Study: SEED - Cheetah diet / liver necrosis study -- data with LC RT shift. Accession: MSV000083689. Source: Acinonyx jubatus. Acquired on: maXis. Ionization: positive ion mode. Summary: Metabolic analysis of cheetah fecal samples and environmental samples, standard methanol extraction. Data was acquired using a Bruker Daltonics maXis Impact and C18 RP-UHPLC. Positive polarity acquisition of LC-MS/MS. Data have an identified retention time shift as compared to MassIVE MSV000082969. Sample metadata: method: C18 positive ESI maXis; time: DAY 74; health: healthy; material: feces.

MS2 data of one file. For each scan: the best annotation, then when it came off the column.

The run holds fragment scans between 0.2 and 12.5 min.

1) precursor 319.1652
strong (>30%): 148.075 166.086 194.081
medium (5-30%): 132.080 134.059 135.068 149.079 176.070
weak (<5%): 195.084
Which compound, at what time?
Ion C17H23N2O4+, likely [M+H]+ of C17H22N2O4; structure open. Retention time: 235 s.
Annotated peaks: 194.081 = C10H12NO3+; 176.070 = C10H10NO2+; 166.086 = C9H12NO2+; 148.075 = C9H10NO+; 134.059 = C8H8NO+; 132.080 = C9H10N+

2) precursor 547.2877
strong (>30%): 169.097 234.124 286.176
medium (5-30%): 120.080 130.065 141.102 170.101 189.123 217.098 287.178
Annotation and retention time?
Ion C26H39N6O7+, likely [M+H]+ of C26H38N6O7; structure open. Retention time: 204 s.
Annotated peaks: 286.176 = C13H24N3O4+; 234.124 = C12H16N3O2+; 217.098 = C12H13N2O2+; 189.123 = C8H17N2O3+; 169.097 = C8H13N2O2+; 141.102 = C7H13N2O+; 130.065 = C9H8N+; 120.080 = C8H10N+
Candidates for C26H38N6O7 [M+H]+, with the chance of each: 23% CC(NC(=O)C1CCCN1C(=O)C(Cc1ccccc1)NC(=O)C(N)CC(N)=O)C(=O)NC(C(=O)O)C(C)C (in silico); 77% something else

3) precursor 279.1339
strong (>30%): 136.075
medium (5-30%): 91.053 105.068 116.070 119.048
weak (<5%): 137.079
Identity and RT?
tyrosyl-proline, NC(Cc1ccc(O)cc1)C(=O)N1CCCC1C(=O)O or a close isomer (C14H18N2O4, [M+H]+). Likely class: Carboxylic acids and derivatives. Retention time: 52 s.
Annotated peaks: 136.075 = C8H10NO+; 116.070 = C5H10NO2+; 91.053 = C7H7+
Candidates for C14H18N2O4 [M+H]+, with the chance of each: 94% tyrosyl-proline, NC(Cc1ccc(O)cc1)C(=O)N1CCCC1C(=O)O; 6% something else

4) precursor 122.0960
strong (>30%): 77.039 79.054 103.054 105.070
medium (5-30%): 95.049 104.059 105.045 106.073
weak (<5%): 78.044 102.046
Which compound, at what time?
Composition C8H12N+; not identified further. May be an in-source fragment. Retention time: 50 s.
Annotated peaks: 105.070 = C8H9+ loss of NH3; 79.054 = C6H7+ loss of C2H5N; 77.039 = C6H5+ loss of C2H7N

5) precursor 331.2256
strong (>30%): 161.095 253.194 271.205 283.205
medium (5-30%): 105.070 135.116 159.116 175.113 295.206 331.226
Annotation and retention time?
Composition C21H31O3+; not identified further. Retention time: 231 s.
Annotated peaks: 331.226 = C21H31O3+ (precursor); 295.206 = C21H27O+ loss of 2 H2O; 283.205 = C20H27O+ loss of CH4O2; 271.205 = C19H27O+ loss of C2H4O2; 253.194 = C19H25+ loss of C2H6O3; 161.095 = C11H13O+; 159.116 = C12H15+; 135.116 = C10H15+; 105.070 = C8H9+
Candidates for C21H30O3 [M+H]+, with the chance of each: 11% CC(=O)OC1CCC2(C)C(CCC3C4=CCC(=O)C4(C)CCC32)C1; 7% CC(=O)OC1CCC2(C)C(CCC3C4=CC(=O)CC4(C)CCC32)C1; 5% CC(=O)OC1CCC2(C)C(CCC3C4CCC(=O)C(C)=C4CC32)C1; 4% CC(=O)OC1CCC2(C)C3=CC(=O)C4(C)CCCC4C3CCC2C1; 73% something else

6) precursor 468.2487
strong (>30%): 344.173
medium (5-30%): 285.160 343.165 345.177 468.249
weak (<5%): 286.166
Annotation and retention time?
Composition C26H34N3O5+; not identified further. May be an in-source fragment. Retention time: 237 s.
Annotated peaks: 468.249 = C26H34N3O5+ (precursor); 344.173 = C19H24N2O4+•; 343.165 = C19H23N2O4+; 285.160 = C17H21N2O2+

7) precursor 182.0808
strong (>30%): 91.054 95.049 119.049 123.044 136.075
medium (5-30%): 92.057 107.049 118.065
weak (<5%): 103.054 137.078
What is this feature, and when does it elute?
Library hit: Tyrosine; C9H11NO3; [M+H]+; OC(=O)C(N)Cc1ccc(O)cc1. Regioisomers cannot be ruled out by MS2. Compound class: Carboxylic acids and derivatives. Retention time: 22 s.
Annotated peaks: 136.075 = C8H10NO+ tyrosine immonium; 123.044 = C7H7O2+ loss of C2H5NO; 119.049 = C8H7O+ loss of CH5NO2; 118.065 = C8H8N+ loss of CH2O2 + H2O; 107.049 = C7H7O+ hydroxybenzyl; 103.054 = C8H7+ loss of CH5NO3; 95.049 = C6H7O+ from *c1ccc(O)cc1; 91.054 = C7H7+ benzyl/tropylium

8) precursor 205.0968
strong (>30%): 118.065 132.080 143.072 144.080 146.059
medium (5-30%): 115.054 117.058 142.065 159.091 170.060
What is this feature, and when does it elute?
C11H12N2O2, seen as [M+H]+. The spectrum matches Tryptophan, NC(Cc1c[nH]c2ccccc12)C(=O)O (MSI level 2). Class: Organoheterocyclic compounds > Indoles and derivatives. Retention time: 65 s.
Annotated peaks: 170.060 = C11H8NO+ loss of H2O + NH3; 159.091 = C10H11N2+ tryptophan immonium; 146.059 = C9H8NO+ loss of C2H5NO; 144.080 = C10H10N+ loss of CH3NO2; 143.072 = C10H9N+•; 142.065 = C10H8N+ loss of CH5NO2; 132.080 = C9H10N+ from *Cc1c[nH]c2ccccc12; 118.065 = C8H8N+ from *c1c[nH]c2ccccc12; 117.058 = C8H7N+•; 115.054 = C9H7+ loss of C2H6N2O2

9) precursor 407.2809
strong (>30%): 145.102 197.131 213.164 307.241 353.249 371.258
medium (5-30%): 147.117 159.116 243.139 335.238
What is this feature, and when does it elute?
C24H38O5, [M+H]+: 3-alpha-7-beta-12-keto or an isomer (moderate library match). CC(CCC(=O)O)C1CCC2C3C(O)CC4CC(O)CCC4(C)C3CC(=O)C12C. (Lipids and lipid-like molecules / Steroids and steroid derivatives). Retention time: 270 s.
Annotated peaks: 371.258 = C24H35O3+ loss of 2 H2O; 353.249 = C24H33O2+ loss of 3 H2O; 335.238 = C24H31O+ loss of H8O4; 307.241 = C23H31+; 213.164 = C16H21+; 197.131 = C15H17+; 159.116 = C12H15+; 147.117 = C11H15+; 145.102 = C11H13+

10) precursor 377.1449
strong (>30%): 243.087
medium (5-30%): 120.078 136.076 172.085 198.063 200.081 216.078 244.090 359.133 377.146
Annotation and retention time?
Formula C17H20N4O6, ion [M+H]+. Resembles Riboflavin (Cc1cc2nc3c(=O)[nH]c(=O)nc-3n(CC(O)C(O)C(O)CO)c2cc1C) but not peak for peak; possibly an isomer. Belongs to Organoheterocyclic compounds > Pteridines and derivatives. Retention time: 177 s.
Annotated peaks: 377.146 = C17H21N4O6+ (precursor); 359.133 = C17H19N4O5+ loss of H2O; 243.087 = C12H11N4O2+; 200.081 = C11H10N3O+

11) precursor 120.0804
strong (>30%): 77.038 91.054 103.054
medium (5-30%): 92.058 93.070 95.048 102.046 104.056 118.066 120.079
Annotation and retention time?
Composition C8H10N+; not identified further. Retention time: 39 s.
Annotated peaks: 120.079 = C8H10N+ (precursor); 103.054 = C8H7+ loss of NH3; 93.070 = C7H9+ loss of HCN; 91.054 = C7H7+ loss of CH3N; 77.038 = C6H5+ loss of C2H5N

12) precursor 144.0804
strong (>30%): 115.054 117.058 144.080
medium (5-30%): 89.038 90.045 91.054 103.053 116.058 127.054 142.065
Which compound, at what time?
Composition C10H10N+; not identified further. Likely class: Indoles and derivatives. Retention time: 87 s.
Annotated peaks: 144.080 = C10H10N+ (precursor); 127.054 = C10H7+ loss of NH3; 117.058 = C8H7N+•; 115.054 = C9H7+ loss of CH3N; 103.053 = C8H7+ loss of C2H3N; 91.054 = C7H7+ loss of C3H3N; 89.038 = C7H5+ loss of C3H5N

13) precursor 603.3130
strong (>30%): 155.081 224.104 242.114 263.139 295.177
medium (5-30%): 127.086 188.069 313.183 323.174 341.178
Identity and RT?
Ion C29H43N6O8+, likely [M+H]+ of C29H42N6O8; structure open. Likely class: Polypeptides. Retention time: 210 s.
Annotated peaks: 341.178 = C10H25N6O7+; 323.174 = C20H23N2O2+; 295.177 = C14H23N4O3+; 263.139 = C14H19N2O3+; 188.069 = C11H10NO2+; 155.081 = C7H11N2O2+; 127.086 = C6H11N2O+
Candidates for C29H42N6O8 [M+H]+, with the chance of each: 18% CC(C)C(NC(=O)C(CO)NC(=O)C1CCCN1C(=O)CN)C(=O)N1CCCC1C(=O)NC(Cc1ccccc1)C(=O)O (in silico); 82% something else

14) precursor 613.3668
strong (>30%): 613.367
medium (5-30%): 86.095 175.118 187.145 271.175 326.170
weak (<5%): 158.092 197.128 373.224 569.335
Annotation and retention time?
Ion C27H49N8O8+, likely [M+H]+ of C27H48N8O8; structure open. Likely class: Polypeptides. Retention time: 200 s.
Annotated peaks: 613.367 = C27H49N8O8+ (precursor); 373.224 = C20H29N4O3+; 271.175 = C12H23N4O3+; 197.128 = C10H17N2O2+; 187.145 = C9H19N2O2+; 175.118 = C6H15N4O2+; 158.092 = C6H12N3O2+

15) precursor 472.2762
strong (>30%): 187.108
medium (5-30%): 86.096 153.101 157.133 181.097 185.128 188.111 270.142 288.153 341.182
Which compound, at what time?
Ion C21H38N5O7+, likely [M+H]+ of C21H37N5O7; structure open. Retention time: 155 s.
Annotated peaks: 341.182 = C15H25N4O5+; 288.153 = C12H22N3O5+; 187.108 = C8H15N2O3+; 185.128 = C9H17N2O2+; 181.097 = C9H13N2O2+; 157.133 = C8H17N2O+; 153.101 = C8H13N2O+; 86.096 = C5H12N+
Candidates for C21H37N5O7 [M+H]+, with the chance of each: 8% CC(C)CC(N)C(=O)NC(C)C(=O)NC(C(=O)N1CCCC1C(=O)NC(C)C(=O)O)C(C)O (in silico); 3% CCC(C)C(N)C(=O)NC(C)C(=O)NC(C(=O)N1CCCC1C(=O)NC(C)C(=O)O)C(C)O (in silico); 89% something else

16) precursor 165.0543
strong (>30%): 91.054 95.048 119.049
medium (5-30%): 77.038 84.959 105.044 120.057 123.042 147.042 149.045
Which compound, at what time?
Composition C9H9O3+; not identified further. Retention time: 23 s.
Annotated peaks: 119.049 = C8H7O+ loss of CH2O2; 95.048 = C6H7O+ loss of C3H2O2; 91.054 = C7H7+ loss of C2H2O3; 77.038 = C6H5+ loss of C3H4O3
